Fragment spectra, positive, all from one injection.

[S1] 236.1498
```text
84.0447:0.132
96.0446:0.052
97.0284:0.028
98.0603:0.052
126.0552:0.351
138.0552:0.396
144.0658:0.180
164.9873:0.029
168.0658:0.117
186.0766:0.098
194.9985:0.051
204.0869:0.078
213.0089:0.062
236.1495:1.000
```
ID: Ion formula C10H22NO5+; adduct and structure open. This ion alone may not settle the call. Confidence 0.91. Observed at 48 s.
Assigned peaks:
  236.1495: C10H22NO5+ precursor
  138.0552: C7H8NO2+
  126.0552: C6H8NO2+
  98.0603: C5H8NO+
  97.0284: C5H5O2+
  96.0446: C5H6NO+
  84.0447: C4H6NO+

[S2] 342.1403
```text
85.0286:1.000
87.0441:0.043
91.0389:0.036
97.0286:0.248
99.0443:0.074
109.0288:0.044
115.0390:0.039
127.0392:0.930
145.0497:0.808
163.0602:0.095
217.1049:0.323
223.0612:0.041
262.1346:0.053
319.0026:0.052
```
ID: C12H24NO10+; most likely C12H20O10 as [M+NH4]+. No structure assigned. Confidence 0.98. Observed at 50 s.
Chance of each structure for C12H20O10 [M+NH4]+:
  bis-fructose 2',1:2,1'-dianhydride, OCC1OC2(COC3(CO2)OC(CO)C(O)C3O)C(O)C1O, p=11%
  OCC1OC(O)C(O)C(O)C1OC1OC2COC(C2O)C1O, p=10%
  OCC1OC2OCC3(OCC(O)C(O)C3O)OC2C(O)C1O, p=10%
  OCC1OC2OC3C(OC(CO)C(O)C3O)OC2C(O)C1O, p=10%
  OCC1OC2OCC3(OC(CO)C(O)C3O)OC2C(O)C1O, p=9%
  not listed, p=50%
Assigned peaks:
  223.0612: C11H11O5+
  163.0602: C6H11O5+
  145.0497: C6H9O4+
  127.0392: C6H7O3+
  109.0288: C6H5O2+
  99.0443: C5H7O2+
  97.0286: C5H5O2+
  87.0441: C4H7O2+
  85.0286: C4H5O2+

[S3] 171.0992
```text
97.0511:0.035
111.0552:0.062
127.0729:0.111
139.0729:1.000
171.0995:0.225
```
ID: C5H11N6O+; most likely C5H10N6O as [M+H]+. No structure assigned. Class: Triazines. Confidence 1.00. Observed at 53 s.
Chance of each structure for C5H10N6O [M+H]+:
  2-N-(methoxymethyl)-1,3,5-triazine-2,4,6-triamine, COCNc1nc(N)nc(N)n1, p=46%
  not listed, p=54%

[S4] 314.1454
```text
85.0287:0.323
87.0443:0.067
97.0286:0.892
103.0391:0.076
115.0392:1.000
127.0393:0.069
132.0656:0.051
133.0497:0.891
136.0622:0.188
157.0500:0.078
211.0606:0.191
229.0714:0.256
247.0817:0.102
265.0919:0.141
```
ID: C11H24NO9+; most likely C11H20O9 as [M+NH4]+. No structure assigned. Class: Organooxygen compounds. Confidence 0.96. Observed at 54 s.
Assigned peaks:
  265.0919: C10H17O8+
  247.0817: C10H15O7+
  229.0714: C10H13O6+
  211.0606: C10H11O5+
  157.0500: C7H9O4+
  133.0497: C5H9O4+
  127.0393: C6H7O3+
  115.0392: C5H7O3+
  103.0391: C4H7O3+
  97.0286: C5H5O2+
  87.0443: C4H7O2+
  85.0287: C4H5O2+

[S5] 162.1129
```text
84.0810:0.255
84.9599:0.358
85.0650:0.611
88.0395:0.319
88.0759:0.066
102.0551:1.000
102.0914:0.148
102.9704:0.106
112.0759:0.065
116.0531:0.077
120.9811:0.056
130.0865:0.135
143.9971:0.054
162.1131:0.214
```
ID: Ion formula C7H16NO3+; adduct and structure open. Confidence 0.99. Observed at 54 s.
Assigned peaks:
  162.1131: C7H16NO3+ precursor
  130.0865: C6H12NO2+
  112.0759: C6H10NO+
  102.0914: C5H12NO+
  102.0551: C4H8NO2+
  88.0759: C4H10NO+
  88.0395: C3H6NO2+
  85.0650: C5H9O+
  84.0810: C5H10N+

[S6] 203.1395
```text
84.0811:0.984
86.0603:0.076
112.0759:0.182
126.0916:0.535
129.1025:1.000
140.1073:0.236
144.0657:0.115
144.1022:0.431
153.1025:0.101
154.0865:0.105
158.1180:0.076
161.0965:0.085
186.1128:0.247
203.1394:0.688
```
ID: Ion formula C9H19N2O3+; adduct and structure open. Class: Carboxylic acids and derivatives. Confidence 1.00. Observed at 55 s.
Assigned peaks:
  203.1394: C9H19N2O3+ precursor
  186.1128: C9H16NO3+
  158.1180: C8H16NO2+
  154.0865: C8H12NO2+
  153.1025: C8H13N2O+
  144.1022: C7H14NO2+
  144.0657: C6H10NO3+
  140.1073: C8H14NO+
  129.1025: C6H13N2O+
  126.0916: C7H12NO+
  112.0759: C6H10NO+
  86.0603: C4H8NO+
  84.0811: C5H10N+

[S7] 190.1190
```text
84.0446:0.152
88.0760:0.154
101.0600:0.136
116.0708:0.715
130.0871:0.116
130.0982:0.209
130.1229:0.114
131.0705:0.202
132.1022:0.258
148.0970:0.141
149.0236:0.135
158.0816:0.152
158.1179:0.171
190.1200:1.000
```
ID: C7H16N3O3+; most likely C7H15N3O3 as [M+H]+. No structure assigned. Confidence 0.73. Observed at 56 s.
Assigned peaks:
  190.1200: C7H16N3O3+ precursor
  148.0970: C6H14NO3+
  132.1022: C6H14NO2+
  131.0705: C6H11O3+
  130.0982: C5H12N3O+
  130.0871: C6H12NO2+
  116.0708: C5H10NO2+
  101.0600: C5H9O2+
  88.0760: C4H10NO+
  84.0446: C4H6NO+

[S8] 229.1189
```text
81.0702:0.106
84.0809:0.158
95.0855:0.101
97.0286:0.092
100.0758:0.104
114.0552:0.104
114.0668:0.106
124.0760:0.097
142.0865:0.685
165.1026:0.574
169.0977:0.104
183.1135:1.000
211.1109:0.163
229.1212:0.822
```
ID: C10H17N2O4+; most likely C10H16N2O4 as [M+H]+. No structure assigned. Confidence 0.83. Observed at 57 s.
Assigned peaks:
  229.1212: C10H17N2O4+ precursor
  183.1135: C9H15N2O2+
  169.0977: C8H13N2O2+
  165.1026: C9H13N2O+
  142.0865: C7H12NO2+
  124.0760: C7H10NO+
  114.0552: C5H8NO2+
  100.0758: C5H10NO+
  97.0286: C5H5O2+
  95.0855: C7H11+
  84.0809: C5H10N+
  81.0702: C6H9+

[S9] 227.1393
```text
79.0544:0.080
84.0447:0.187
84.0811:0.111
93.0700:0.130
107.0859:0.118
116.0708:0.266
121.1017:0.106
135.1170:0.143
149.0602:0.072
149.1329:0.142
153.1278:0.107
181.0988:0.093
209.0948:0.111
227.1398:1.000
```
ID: C11H19N2O3+; most likely C11H18N2O3 as [M+H]+. No structure assigned. Confidence 0.86. Observed at 98 s.
Assigned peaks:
  227.1398: C11H19N2O3+ precursor
  153.1278: C10H17O+
  149.0602: C9H9O2+
  135.1170: C10H15+
  121.1017: C9H13+
  116.0708: C5H10NO2+
  107.0859: C8H11+
  93.0700: C7H9+
  84.0811: C5H10N+
  84.0447: C4H6NO+
  79.0544: C6H7+

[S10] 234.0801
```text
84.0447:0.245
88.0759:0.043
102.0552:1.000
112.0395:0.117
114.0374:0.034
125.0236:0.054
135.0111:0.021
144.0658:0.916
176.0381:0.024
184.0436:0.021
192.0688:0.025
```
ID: Ion formula C9H16NO4S+; adduct and structure open. Class: Carboxylic acids and derivatives. Confidence 0.98. Observed at 119 s.
Assigned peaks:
  144.0658: C6H10NO3+
  125.0236: C6H5O3+
  112.0395: C5H6NO2+
  102.0552: C4H8NO2+
  88.0759: C4H10NO+
  84.0447: C4H6NO+

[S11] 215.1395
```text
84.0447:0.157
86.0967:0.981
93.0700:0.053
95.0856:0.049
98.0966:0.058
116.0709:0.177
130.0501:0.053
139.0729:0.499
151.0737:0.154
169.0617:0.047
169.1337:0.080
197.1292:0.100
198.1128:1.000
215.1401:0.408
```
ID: C10H19N2O3+; most likely C10H18N2O3 as [M+H]+. No structure assigned. Class: Carboxylic acids and derivatives. Confidence 0.93. Observed at 122 s.
Chance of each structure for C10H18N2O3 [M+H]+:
  2-amino-5-oxo-5-piperidin-1-ylpentanoic acid, NC(CCC(=O)N1CCCCC1)C(=O)O (in silico), p=13%
  not listed, p=87%
Assigned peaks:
  215.1401: C10H19N2O3+ precursor
  198.1128: C10H16NO3+
  197.1292: C10H17N2O2+
  169.1337: C9H17N2O+
  130.0501: C5H8NO3+
  116.0709: C5H10NO2+
  98.0966: C6H12N+
  95.0856: C7H11+
  93.0700: C7H9+
  86.0967: C5H12N+
  84.0447: C4H6NO+

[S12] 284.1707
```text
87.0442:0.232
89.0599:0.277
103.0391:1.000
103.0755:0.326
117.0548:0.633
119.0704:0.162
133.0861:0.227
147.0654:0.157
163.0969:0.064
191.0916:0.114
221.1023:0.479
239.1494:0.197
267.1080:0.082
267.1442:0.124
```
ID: C11H26NO7+; most likely C11H22O7 as [M+NH4]+. No structure assigned. Class: Carboxylic acids and derivatives. Confidence 0.94. Observed at 155 s.
Assigned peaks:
  267.1442: C11H23O7+
  239.1494: C10H23O6+
  221.1023: C9H17O6+
  191.0916: C8H15O5+
  163.0969: C7H15O4+
  147.0654: C6H11O4+
  119.0704: C5H11O3+
  117.0548: C5H9O3+
  103.0755: C5H11O2+
  103.0391: C4H7O3+
  89.0599: C4H9O2+
  87.0442: C4H7O2+

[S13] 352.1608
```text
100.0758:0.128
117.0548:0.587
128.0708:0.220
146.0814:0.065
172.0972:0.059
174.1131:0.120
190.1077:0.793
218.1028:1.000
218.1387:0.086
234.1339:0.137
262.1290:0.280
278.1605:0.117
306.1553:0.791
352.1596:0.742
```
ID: Ion formula C14H26NO9+; adduct and structure open. Class: Carboxylic acids and derivatives. Confidence 1.00. Observed at 162 s.
Assigned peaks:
  352.1596: C14H26NO9+ precursor
  306.1553: C13H24NO7+
  278.1605: C12H24NO6+
  262.1290: C11H20NO6+
  234.1339: C10H20NO5+
  218.1387: C10H20NO4+
  218.1028: C9H16NO5+
  190.1077: C8H16NO4+
  174.1131: C8H16NO3+
  172.0972: C8H14NO3+
  146.0814: C6H12NO3+
  128.0708: C6H10NO2+
  117.0548: C5H9O3+
  100.0758: C5H10NO+

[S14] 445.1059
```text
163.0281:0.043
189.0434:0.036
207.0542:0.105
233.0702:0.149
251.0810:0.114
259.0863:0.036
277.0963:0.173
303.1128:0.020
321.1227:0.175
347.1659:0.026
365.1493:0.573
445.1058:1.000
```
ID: Unknown. Observed at 165 s.

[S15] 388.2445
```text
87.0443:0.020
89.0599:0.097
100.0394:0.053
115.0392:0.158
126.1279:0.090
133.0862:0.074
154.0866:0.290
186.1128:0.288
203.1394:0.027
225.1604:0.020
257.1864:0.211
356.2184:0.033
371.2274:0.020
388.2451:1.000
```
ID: Ion formula C18H34N3O6+; adduct and structure open. Class: Carboxylic acids and derivatives. Confidence 0.99. Observed at 171 s.
Assigned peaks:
  388.2451: C18H34N3O6+ precursor
  356.2184: C17H30N3O5+
  257.1864: C13H25N2O3+
  225.1604: C12H21N2O2+
  203.1394: C9H19N2O3+
  186.1128: C9H16NO3+
  154.0866: C8H12NO2+
  126.1279: C8H16N+
  115.0392: C5H7O3+
  100.0394: C4H6NO2+
  89.0599: C4H9O2+
  87.0443: C4H7O2+

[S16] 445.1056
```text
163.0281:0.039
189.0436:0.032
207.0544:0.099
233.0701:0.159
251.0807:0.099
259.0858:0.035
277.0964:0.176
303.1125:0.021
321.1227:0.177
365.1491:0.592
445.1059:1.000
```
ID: Not annotated. Observed at 171 s.

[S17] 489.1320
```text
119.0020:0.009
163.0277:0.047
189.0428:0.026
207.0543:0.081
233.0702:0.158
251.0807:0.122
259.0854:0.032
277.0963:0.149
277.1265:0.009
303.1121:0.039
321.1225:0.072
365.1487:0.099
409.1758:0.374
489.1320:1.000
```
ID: Unknown. Observed at 183 s.

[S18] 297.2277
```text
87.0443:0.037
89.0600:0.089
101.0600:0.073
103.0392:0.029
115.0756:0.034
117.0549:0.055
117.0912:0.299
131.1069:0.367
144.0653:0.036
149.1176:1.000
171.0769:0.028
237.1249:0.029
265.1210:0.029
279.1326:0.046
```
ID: Ion formula C14H33O6+; adduct and structure open. Confidence 0.98. Observed at 188 s.
Assigned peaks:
  149.1176: C7H17O3+
  131.1069: C7H15O2+
  117.0912: C6H13O2+
  117.0549: C5H9O3+
  101.0600: C5H9O2+
  89.0600: C4H9O2+

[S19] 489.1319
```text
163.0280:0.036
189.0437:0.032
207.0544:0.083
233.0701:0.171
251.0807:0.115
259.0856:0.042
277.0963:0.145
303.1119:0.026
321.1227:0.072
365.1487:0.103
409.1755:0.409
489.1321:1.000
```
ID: No annotation. Observed at 191 s.

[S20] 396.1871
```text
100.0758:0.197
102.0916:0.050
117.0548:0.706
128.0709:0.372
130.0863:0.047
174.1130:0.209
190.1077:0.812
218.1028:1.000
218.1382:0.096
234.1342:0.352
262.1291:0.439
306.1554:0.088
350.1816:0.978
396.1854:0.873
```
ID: Ion formula C16H30NO10+; adduct and structure open. Class: Carboxylic acids and derivatives. Confidence 0.96. Observed at 193 s.
Assigned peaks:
  396.1854: C16H30NO10+ precursor
  350.1816: C15H28NO8+
  306.1554: C13H24NO7+
  262.1291: C11H20NO6+
  234.1342: C10H20NO5+
  218.1382: C10H20NO4+
  218.1028: C9H16NO5+
  190.1077: C8H16NO4+
  174.1130: C8H16NO3+
  130.0863: C6H12NO2+
  128.0709: C6H10NO2+
  117.0548: C5H9O3+
  102.0916: C5H12NO+
  100.0758: C5H10NO+

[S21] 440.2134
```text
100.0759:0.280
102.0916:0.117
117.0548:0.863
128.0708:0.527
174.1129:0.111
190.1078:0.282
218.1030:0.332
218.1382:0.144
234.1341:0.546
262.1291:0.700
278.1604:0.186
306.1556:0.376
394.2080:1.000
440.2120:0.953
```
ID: Ion formula C18H34NO11+; adduct and structure open. Class: Carboxylic acids and derivatives. Confidence 0.93. Observed at 217 s.
Assigned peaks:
  440.2120: C18H34NO11+ precursor
  394.2080: C17H32NO9+
  306.1556: C13H24NO7+
  278.1604: C12H24NO6+
  262.1291: C11H20NO6+
  234.1341: C10H20NO5+
  218.1382: C10H20NO4+
  218.1030: C9H16NO5+
  190.1078: C8H16NO4+
  174.1129: C8H16NO3+
  128.0708: C6H10NO2+
  117.0548: C5H9O3+
  102.0916: C5H12NO+
  100.0759: C5H10NO+

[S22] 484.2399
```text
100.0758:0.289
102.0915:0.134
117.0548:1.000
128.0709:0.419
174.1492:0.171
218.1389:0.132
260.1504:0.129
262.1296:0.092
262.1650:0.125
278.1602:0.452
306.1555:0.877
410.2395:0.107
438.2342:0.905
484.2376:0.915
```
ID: Ion formula C20H38NO12+; adduct and structure open. Class: Carboxylic acids and derivatives. Confidence 0.97. Observed at 236 s.
Assigned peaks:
  484.2376: C20H38NO12+ precursor
  438.2342: C19H36NO10+
  410.2395: C18H36NO9+
  306.1555: C13H24NO7+
  278.1602: C12H24NO6+
  262.1650: C12H24NO5+
  262.1296: C11H20NO6+
  260.1504: C12H22NO5+
  218.1389: C10H20NO4+
  174.1492: C9H20NO2+
  128.0709: C6H10NO2+
  117.0548: C5H9O3+
  102.0915: C5H12NO+
  100.0758: C5H10NO+

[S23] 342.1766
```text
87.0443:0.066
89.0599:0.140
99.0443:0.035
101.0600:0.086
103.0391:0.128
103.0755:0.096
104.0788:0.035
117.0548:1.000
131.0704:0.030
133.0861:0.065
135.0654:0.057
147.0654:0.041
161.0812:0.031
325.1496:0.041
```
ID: C13H28NO9+; most likely C13H24O9 as [M+NH4]+. No structure assigned. Class: Carboxylic acids and derivatives. Confidence 0.96. Observed at 237 s.
Chance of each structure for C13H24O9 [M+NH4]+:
  COC(=O)COCCOCCOCCOCCOCC(=O)O, p=48%
  not listed, p=52%
Assigned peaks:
  325.1496: C13H25O9+
  147.0654: C6H11O4+
  135.0654: C5H11O4+
  117.0548: C5H9O3+
  103.0755: C5H11O2+
  103.0391: C4H7O3+
  101.0600: C5H9O2+
  89.0599: C4H9O2+
  87.0443: C4H7O2+

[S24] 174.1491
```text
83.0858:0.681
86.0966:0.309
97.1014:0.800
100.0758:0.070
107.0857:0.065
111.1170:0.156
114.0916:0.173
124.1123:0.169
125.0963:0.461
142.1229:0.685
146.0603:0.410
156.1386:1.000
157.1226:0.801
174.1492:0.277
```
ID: Ion formula C9H20NO2+; adduct and structure open. Confidence 1.00. Co-elutes with S22, which gives this ion as a fragment: possibly formed in the source. Observed at 238 s.
Assigned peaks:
  174.1492: C9H20NO2+ precursor
  157.1226: C9H17O2+
  156.1386: C9H18NO+
  142.1229: C8H16NO+
  125.0963: C8H13O+
  124.1123: C8H14N+
  114.0916: C6H12NO+
  111.1170: C8H15+
  107.0857: C8H11+
  100.0758: C5H10NO+
  97.1014: C7H13+
  86.0966: C5H12N+
  83.0858: C6H11+

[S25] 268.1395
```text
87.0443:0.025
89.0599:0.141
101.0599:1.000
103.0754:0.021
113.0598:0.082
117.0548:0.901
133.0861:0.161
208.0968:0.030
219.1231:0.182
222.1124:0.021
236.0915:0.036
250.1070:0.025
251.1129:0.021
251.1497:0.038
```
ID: C10H22NO7+; most likely C10H18O7 as [M+NH4]+. No structure assigned. Confidence 0.94. Observed at 245 s.
Assigned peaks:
  117.0548: C5H9O3+
  113.0598: C6H9O2+
  101.0599: C5H9O2+
  89.0599: C4H9O2+

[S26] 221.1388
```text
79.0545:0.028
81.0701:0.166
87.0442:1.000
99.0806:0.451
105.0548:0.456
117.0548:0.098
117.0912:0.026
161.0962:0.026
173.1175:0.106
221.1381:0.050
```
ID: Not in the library, but it fragments like 2,2'-(Oxydimethanediyl)bis(2-ethylpropane-1,3-diol) (CCC(CO)(CO)COCC(CC)(CO)CO) offset by -30.0470 = -C2H6. (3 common, 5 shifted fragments) So [M+H]+ of C10H20O5. The formula is firmer than the structure. Observed at 252 s.
Assigned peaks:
  221.1381: C10H21O5+ precursor
  173.1175: C9H17O3+
  117.0912: C6H13O2+
  117.0548: C5H9O3+
  105.0548: C4H9O3+
  99.0806: C6H11O+
  87.0442: C4H7O2+
  81.0701: C6H9+

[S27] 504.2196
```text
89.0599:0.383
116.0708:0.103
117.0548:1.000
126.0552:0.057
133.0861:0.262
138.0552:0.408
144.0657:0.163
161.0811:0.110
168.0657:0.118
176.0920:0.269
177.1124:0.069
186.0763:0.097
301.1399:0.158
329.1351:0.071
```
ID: Ion formula C21H34N3O11+; adduct and structure open. Confidence 0.97. Observed at 259 s.
Assigned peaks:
  329.1351: C14H21N2O7+
  301.1399: C13H21N2O6+
  186.0763: C8H12NO4+
  177.1124: C8H17O4+
  176.0920: C7H14NO4+
  168.0657: C8H10NO3+
  161.0811: C7H13O4+
  144.0657: C6H10NO3+
  138.0552: C7H8NO2+
  126.0552: C6H8NO2+
  117.0548: C5H9O3+
  116.0708: C5H10NO2+
  89.0599: C4H9O2+

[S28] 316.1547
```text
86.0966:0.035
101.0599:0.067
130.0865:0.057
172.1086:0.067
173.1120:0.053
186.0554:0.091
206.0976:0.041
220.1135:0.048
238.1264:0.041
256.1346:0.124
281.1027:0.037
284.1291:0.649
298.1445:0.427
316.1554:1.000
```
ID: C18H22NO4+; most likely C18H21NO4 as [M+H]+. No structure assigned. Confidence 0.96. Observed at 261 s.
Assigned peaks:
  316.1554: C18H22NO4+ precursor
  298.1445: C18H20NO3+
  284.1291: C17H18NO3+
  206.0976: C15H12N+
  186.0554: C11H8NO2+
  130.0865: C6H12NO2+
  101.0599: C5H9O2+
  86.0966: C5H12N+

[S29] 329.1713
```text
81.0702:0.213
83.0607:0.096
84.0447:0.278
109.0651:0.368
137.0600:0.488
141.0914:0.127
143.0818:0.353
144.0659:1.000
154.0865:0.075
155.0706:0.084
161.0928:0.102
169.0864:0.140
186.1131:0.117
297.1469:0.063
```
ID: C15H25N2O6+; most likely C15H24N2O6 as [M+H]+. No structure assigned. Class: Carboxylic acids and derivatives. Confidence 0.82. Observed at 274 s.
Chance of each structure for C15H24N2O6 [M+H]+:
  COC(=O)CCCCC=CC(=O)NC(CCC(N)=O)C(=O)OC (in silico), p=13%
  not listed, p=87%
Assigned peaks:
  186.1131: C9H16NO3+
  169.0864: C9H13O3+
  161.0928: C6H13N2O3+
  155.0706: C8H11O3+
  154.0865: C8H12NO2+
  144.0659: C6H10NO3+
  143.0818: C6H11N2O2+
  141.0914: C8H13O2+
  137.0600: C8H9O2+
  109.0651: C7H9O+
  84.0447: C4H6NO+
  83.0607: C4H7N2+
  81.0702: C6H9+

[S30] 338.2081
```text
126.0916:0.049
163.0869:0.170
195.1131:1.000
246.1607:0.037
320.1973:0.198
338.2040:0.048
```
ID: C17H28N3O4+; most likely C17H27N3O4 as [M+H]+. No structure assigned. Confidence 0.74. Observed at 292 s.
Assigned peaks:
  338.2040: C17H28N3O4+ precursor
  320.1973: C17H26N3O3+
  195.1131: C10H15N2O2+
  163.0869: C9H11N2O+
  126.0916: C7H12NO+

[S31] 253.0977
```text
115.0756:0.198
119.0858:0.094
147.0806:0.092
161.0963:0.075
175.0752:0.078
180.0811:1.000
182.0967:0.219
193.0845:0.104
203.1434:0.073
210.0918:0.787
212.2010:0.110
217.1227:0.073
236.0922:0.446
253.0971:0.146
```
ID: C15H13N2O2+; most likely C15H12N2O2 as [M+H]+. No structure assigned. Confidence 0.95. Observed at 292 s.
Assigned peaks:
  253.0971: C15H13N2O2+ precursor
  210.0918: C14H12NO+
  182.0967: C13H12N+
  180.0811: C13H10N+
  175.0752: C11H11O2+

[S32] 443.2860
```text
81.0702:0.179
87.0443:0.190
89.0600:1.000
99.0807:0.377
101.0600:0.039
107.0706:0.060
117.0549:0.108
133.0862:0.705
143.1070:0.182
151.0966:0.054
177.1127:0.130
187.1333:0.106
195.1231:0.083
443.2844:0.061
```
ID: C20H43O10+; most likely C20H42O10 as [M+H]+. No structure assigned. Class: Organooxygen compounds. Confidence 0.96. Observed at 295 s.
Chance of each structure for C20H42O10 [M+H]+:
  CCC(CO)(COCCOCCOCCO)COCCOCCOCCOCCO (in silico), p=8%
  CCC(COCCOCCO)(COCCOCCO)COCCOCCOCCO, p=7%
  CCC(O)COCCOCCOCCOCCOCCOCCOCCOCCO, p=4%
  OCCOCCOCCOCCOCCCCC(O)COCCOCCOCCO (in silico), p=3%
  not listed, p=78%
Assigned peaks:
  443.2844: C20H43O10+ precursor
  195.1231: C8H19O5+
  187.1333: C10H19O3+
  177.1127: C8H17O4+
  151.0966: C6H15O4+
  143.1070: C8H15O2+
  117.0549: C5H9O3+
  107.0706: C4H11O3+
  99.0807: C6H11O+
  89.0600: C4H9O2+
  87.0443: C4H7O2+
  81.0702: C6H9+

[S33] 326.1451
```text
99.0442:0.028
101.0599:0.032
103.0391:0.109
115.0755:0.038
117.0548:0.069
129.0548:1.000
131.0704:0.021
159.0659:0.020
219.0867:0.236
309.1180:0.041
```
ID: C12H24NO9+; most likely C12H20O9 as [M+NH4]+. No structure assigned. Confidence 0.99. Observed at 299 s.
Chance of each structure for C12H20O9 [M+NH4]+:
  methyl 2-[2,3-bis(2-methoxy-2-oxoethoxy)propoxy]acetate, COC(=O)COCC(COCC(=O)OC)OCC(=O)OC, p=31%
  2,3-bis(acetyloxymethoxy)propoxymethyl acetate, CC(=O)OCOCC(COCOC(C)=O)OCOC(C)=O, p=6%
  2,3-bis(2-hydroxypropanoyloxy)propyl 2-hydroxypropanoate, CC(O)C(=O)OCC(COC(=O)C(C)O)OC(=O)C(C)O, p=4%
  not listed, p=59%
Assigned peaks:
  309.1180: C12H21O9+
  219.0867: C9H15O6+
  129.0548: C6H9O3+
  117.0548: C5H9O3+
  103.0391: C4H7O3+

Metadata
Source given for the study: environmental samples
Instrument: Q Exactive
This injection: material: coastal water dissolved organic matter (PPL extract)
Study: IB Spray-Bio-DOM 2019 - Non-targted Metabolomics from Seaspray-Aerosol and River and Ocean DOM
